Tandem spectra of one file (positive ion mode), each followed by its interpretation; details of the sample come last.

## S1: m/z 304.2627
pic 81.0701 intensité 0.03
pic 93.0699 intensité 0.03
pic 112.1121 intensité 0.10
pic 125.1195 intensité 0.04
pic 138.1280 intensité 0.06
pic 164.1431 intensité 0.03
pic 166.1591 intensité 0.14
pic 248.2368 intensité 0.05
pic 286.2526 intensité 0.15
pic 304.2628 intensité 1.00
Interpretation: The ion is C20H34NO+. Confidence 0.93. tR 7.4 min.
Assigned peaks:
81.0701 C6H9+
93.0699 C7H9+
112.1121 C7H14N+
138.1280 C9H16N+
164.1431 C11H18N+
166.1591 C11H20N+
248.2368 C17H30N+ loss of C3H4O
286.2526 C20H32N+ loss of H2O
304.2628 C20H34NO+ precursor

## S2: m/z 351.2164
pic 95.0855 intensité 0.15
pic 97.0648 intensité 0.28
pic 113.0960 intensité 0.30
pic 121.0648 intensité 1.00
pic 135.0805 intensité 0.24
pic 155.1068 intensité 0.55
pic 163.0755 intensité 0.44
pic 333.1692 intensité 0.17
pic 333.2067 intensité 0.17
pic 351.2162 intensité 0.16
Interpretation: The ion is C20H31O5+. Confidence 0.99. tR 7.5 min.
Assigned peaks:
95.0855 C7H11+
97.0648 C6H9O+
113.0960 C7H13O+
121.0648 C8H9O+
135.0805 C9H11O+
155.1068 C9H15O2+
163.0755 C10H11O2+
333.2067 C20H29O4+ loss of H2O
351.2162 C20H31O5+ precursor

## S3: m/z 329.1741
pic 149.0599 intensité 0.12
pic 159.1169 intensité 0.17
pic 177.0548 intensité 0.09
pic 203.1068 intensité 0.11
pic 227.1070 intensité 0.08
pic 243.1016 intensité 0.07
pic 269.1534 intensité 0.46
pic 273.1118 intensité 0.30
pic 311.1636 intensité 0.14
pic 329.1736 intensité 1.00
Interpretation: The ion is C20H25O4+. Confidence 1.00. tR 6.7 min.
Assigned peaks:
149.0599 C9H9O2+
159.1169 C12H15+
177.0548 C10H9O3+
203.1068 C13H15O2+
227.1070 C15H15O2+
243.1016 C15H15O3+ loss of C5H10O
269.1534 C18H21O2+ loss of C2H4O2
273.1118 C16H17O4+ loss of C4H8
311.1636 C20H23O3+ loss of H2O
329.1736 C20H25O4+ precursor

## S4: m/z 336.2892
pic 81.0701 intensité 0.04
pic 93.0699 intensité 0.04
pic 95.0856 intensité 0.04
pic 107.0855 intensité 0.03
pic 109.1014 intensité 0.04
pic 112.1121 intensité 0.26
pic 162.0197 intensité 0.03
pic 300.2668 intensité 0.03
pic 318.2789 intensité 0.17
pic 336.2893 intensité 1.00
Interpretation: The ion is C21H38NO2+. Confidence 0.98. tR 6.9 min.
Assigned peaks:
81.0701 C6H9+
93.0699 C7H9+
95.0856 C7H11+
107.0855 C8H11+
109.1014 C8H13+
112.1121 C7H14N+
318.2789 C21H36NO+ loss of H2O
336.2893 C21H38NO2+ precursor

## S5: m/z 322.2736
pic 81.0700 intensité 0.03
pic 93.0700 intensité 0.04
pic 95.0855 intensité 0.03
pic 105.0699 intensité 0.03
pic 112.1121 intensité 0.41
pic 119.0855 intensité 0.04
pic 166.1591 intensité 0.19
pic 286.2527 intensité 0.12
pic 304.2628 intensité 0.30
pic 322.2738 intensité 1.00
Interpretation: The ion is C20H36NO2+. Confidence 1.00. tR 6.4 min.
Assigned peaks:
81.0700 C6H9+
93.0700 C7H9+
95.0855 C7H11+
105.0699 C8H9+
112.1121 C7H14N+
119.0855 C9H11+
166.1591 C11H20N+
286.2527 C20H32N+ loss of 2 H2O
304.2628 C20H34NO+ loss of H2O
322.2738 C20H36NO2+ precursor
Candidates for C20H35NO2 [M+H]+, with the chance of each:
0.18 CCC(O)C(C)=CCC(C)C=C1CN2CCCCC2C(C)(O)C1
0.82 other

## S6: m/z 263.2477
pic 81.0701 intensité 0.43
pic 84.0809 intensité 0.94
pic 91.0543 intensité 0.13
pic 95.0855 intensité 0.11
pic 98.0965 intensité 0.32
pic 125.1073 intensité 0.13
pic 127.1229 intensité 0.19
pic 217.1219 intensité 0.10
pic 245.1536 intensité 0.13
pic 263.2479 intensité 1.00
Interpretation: The ion is C17H31N2+. Confidence 0.99. tR 6.6 min.
Assigned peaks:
81.0701 C6H9+
84.0809 C5H10N+
91.0543 C7H7+
95.0855 C7H11+
98.0965 C6H12N+
125.1073 C7H13N2+
127.1229 C7H15N2+
263.2479 C17H31N2+ precursor

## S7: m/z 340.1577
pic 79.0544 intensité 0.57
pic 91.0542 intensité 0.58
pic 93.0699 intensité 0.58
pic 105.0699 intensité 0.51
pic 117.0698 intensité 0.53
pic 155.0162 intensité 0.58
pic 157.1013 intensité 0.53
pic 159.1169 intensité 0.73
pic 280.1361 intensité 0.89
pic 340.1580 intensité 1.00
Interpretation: Level 4: C17H25NO4S | [M+H]+. tR 7.3 min.
Assigned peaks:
79.0544 C6H7+
91.0542 C7H7+
93.0699 C7H9+
105.0699 C8H9+
117.0698 C9H9+
155.0162 C7H7O2S+
157.1013 C12H13+
159.1169 C12H15+
280.1361 C15H22NO2S+ loss of C2H4O2
340.1580 C17H26NO4S+ precursor

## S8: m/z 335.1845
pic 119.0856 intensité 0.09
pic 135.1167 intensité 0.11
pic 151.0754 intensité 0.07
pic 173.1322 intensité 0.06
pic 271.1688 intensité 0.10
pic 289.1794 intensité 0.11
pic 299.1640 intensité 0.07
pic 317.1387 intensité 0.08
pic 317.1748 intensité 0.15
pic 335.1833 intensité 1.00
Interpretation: No annotation. tR 7.2 min.

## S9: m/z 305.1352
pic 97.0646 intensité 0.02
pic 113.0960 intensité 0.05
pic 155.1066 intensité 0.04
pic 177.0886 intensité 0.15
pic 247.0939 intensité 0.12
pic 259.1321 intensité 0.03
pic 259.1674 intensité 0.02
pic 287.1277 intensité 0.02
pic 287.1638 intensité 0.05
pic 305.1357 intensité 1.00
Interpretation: Likely formula C15H22O5 ([M+Na]+, ion C15H22NaO5+). Confidence 0.91. tR 6.5 min.
Assigned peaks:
97.0646 C6H9O+
113.0960 C7H13O+
155.1066 C9H15O2+
177.0886 C9H14NaO2+
247.0939 C12H16NaO4+ loss of C3H6O
305.1357 C15H22NaO5+ precursor

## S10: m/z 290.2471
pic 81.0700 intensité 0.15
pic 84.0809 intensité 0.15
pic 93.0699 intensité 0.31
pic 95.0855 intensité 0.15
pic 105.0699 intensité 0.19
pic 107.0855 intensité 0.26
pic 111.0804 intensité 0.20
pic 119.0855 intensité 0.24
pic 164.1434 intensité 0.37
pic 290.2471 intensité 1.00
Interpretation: The ion is C19H32NO+. Confidence 0.95. tR 6.9 min.
Assigned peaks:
81.0700 C6H9+
84.0809 C5H10N+
93.0699 C7H9+
95.0855 C7H11+
105.0699 C8H9+
107.0855 C8H11+
111.0804 C7H11O+
119.0855 C9H11+
164.1434 C11H18N+
290.2471 C19H32NO+ precursor

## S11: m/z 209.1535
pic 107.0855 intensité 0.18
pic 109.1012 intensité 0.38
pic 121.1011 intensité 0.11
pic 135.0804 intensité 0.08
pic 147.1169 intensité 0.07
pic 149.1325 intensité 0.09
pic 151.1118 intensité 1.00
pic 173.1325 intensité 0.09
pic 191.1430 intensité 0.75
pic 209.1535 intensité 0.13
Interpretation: The ion is C13H21O2+. Confidence 1.00. tR 6.6 min.
Assigned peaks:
107.0855 C8H11+
109.1012 C8H13+
121.1011 C9H13+ loss of C4H8O2
135.0804 C9H11O+ loss of C4H10O
147.1169 C11H15+ loss of C2H6O2
149.1325 C11H17+ loss of C2H4O2
151.1118 C10H15O+ loss of C3H6O
173.1325 C13H17+ loss of 2 H2O
191.1430 C13H19O+ loss of H2O
209.1535 C13H21O2+ precursor

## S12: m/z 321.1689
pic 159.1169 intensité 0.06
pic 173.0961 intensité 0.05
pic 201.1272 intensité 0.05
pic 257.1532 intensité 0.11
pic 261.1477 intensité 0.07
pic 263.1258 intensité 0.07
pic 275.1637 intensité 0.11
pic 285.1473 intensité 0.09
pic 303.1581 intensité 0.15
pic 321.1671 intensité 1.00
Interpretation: Unknown. tR 6.7 min.

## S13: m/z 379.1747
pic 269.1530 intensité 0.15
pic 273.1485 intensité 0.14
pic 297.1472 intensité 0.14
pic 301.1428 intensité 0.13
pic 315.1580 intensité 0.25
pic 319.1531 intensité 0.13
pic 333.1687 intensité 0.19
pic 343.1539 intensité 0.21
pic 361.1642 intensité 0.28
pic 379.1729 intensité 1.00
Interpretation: No confident match or formula. tR 6.6 min.

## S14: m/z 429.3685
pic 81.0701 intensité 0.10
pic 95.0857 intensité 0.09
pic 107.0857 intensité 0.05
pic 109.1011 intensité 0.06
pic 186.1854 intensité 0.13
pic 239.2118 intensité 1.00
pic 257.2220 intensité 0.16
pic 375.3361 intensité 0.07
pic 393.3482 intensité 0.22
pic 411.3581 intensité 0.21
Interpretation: The ion is C24H49N2O4+. Confidence 0.96. tR 6.6 min.
Assigned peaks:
81.0701 C6H9+
95.0857 C7H11+
107.0857 C8H11+
109.1011 C8H13+
186.1854 C11H24NO+
239.2118 C14H27N2O+
257.2220 C14H29N2O2+
375.3361 C24H43N2O+ loss of 3 H2O
393.3482 C24H45N2O2+ loss of 2 H2O
411.3581 C24H47N2O3+ loss of H2O

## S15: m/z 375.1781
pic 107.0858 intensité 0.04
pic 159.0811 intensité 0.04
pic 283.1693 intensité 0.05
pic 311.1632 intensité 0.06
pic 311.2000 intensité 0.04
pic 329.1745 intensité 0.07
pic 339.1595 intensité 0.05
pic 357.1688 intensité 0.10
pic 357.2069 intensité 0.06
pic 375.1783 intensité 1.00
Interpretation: The ion is C21H27O6+. Confidence 1.00. tR 6.9 min.
Assigned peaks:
107.0858 C8H11+
159.0811 C11H11O+
283.1693 C19H23O2+ loss of C2H4O4
311.1632 C20H23O3+ loss of CH2O2 + H2O
329.1745 C20H25O4+ loss of CH2O2
339.1595 C21H23O4+ loss of 2 H2O
357.1688 C21H25O5+ loss of H2O
375.1783 C21H27O6+ precursor

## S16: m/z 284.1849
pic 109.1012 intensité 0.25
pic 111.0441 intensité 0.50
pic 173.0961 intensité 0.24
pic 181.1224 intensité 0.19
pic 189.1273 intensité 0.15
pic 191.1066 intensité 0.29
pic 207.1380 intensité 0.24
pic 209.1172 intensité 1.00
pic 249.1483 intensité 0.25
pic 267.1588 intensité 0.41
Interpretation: Likely formula C15H22O4 ([M+NH4]+, ion C15H26NO4+). Confidence 1.00. tR 6.7 min.
Assigned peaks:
109.1012 C8H13+
111.0441 C6H7O2+
173.0961 C12H13O+
181.1224 C11H17O2+
189.1273 C13H17O+ loss of C2H9NO3
191.1066 C12H15O2+ loss of C3H11NO2
207.1380 C13H19O2+ loss of C2H7NO2
209.1172 C12H17O3+ loss of C3H9NO
249.1483 C15H21O3+ loss of H2O + NH3
267.1588 C15H23O4+ loss of NH3

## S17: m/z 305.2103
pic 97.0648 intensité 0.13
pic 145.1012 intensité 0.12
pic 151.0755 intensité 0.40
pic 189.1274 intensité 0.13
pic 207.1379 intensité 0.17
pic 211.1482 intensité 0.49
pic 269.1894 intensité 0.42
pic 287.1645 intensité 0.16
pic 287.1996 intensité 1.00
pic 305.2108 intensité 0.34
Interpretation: Likely formula C19H28O3 ([M+H]+, ion C19H29O3+). Confidence 0.78. tR 6.7 min.
Assigned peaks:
97.0648 C6H9O+
151.0755 C9H11O2+
189.1274 C13H17O+
207.1379 C13H19O2+ loss of C6H10O
211.1482 C16H19+ loss of C3H10O3
269.1894 C19H25O+ loss of 2 H2O
287.1996 C19H27O2+ loss of H2O
305.2108 C19H29O3+ precursor
Candidates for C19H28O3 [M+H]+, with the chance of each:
0.07 6beta-hydroxytestosterone, CC12CCC(=O)C=C1C(O)CC1C2CCC2(C)C(O)CCC12
0.04 14 alpha-hydroxytestosterone, CC12CCC(=O)C=C1CCC1C2CCC2(C)C(O)CCC12O
0.89 other

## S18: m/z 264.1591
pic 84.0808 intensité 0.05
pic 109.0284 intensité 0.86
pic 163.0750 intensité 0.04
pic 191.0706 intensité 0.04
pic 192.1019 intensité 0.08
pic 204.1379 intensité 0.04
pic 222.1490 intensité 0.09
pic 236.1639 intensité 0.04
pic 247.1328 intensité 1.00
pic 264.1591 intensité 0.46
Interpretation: The ion is C15H22NO3+. Confidence 0.99. tR 6.6 min.
Assigned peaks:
84.0808 C5H10N+
109.0284 C6H5O2+
163.0750 C10H11O2+
191.0706 C11H11O3+ loss of C4H11N
192.1019 C11H14NO2+ loss of C4H8O
204.1379 C13H18NO+ loss of C2H4O2
222.1490 C13H20NO2+ loss of C2H2O
236.1639 C14H22NO2+ loss of CO
247.1328 C15H19O3+ loss of NH3
264.1591 C15H22NO3+ precursor

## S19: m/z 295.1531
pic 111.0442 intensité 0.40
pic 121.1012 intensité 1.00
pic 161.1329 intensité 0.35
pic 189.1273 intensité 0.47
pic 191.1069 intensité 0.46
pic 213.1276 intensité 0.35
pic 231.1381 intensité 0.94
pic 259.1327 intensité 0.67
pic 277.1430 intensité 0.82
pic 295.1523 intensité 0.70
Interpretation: Unknown. tR 6.9 min.

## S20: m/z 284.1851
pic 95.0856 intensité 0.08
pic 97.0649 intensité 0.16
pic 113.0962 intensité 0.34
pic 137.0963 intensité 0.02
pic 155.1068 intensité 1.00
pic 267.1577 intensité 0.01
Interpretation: The ion is C15H26NO4+. Confidence 1.00. tR 7.5 min.
Assigned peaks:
95.0856 C7H11+
97.0649 C6H9O+
113.0962 C7H13O+
155.1068 C9H15O2+

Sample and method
Source given for the study: environmental samples
MS platform: Q Exactive
Study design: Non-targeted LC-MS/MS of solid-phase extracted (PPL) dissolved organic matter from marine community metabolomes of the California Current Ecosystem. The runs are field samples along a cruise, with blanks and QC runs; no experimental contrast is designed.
Material: seawater dissolved organic matter
Extract: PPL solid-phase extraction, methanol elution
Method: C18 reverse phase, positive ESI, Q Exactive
Latitude and longitude as deposited: 34.85 N, 121.59 W
Dataset: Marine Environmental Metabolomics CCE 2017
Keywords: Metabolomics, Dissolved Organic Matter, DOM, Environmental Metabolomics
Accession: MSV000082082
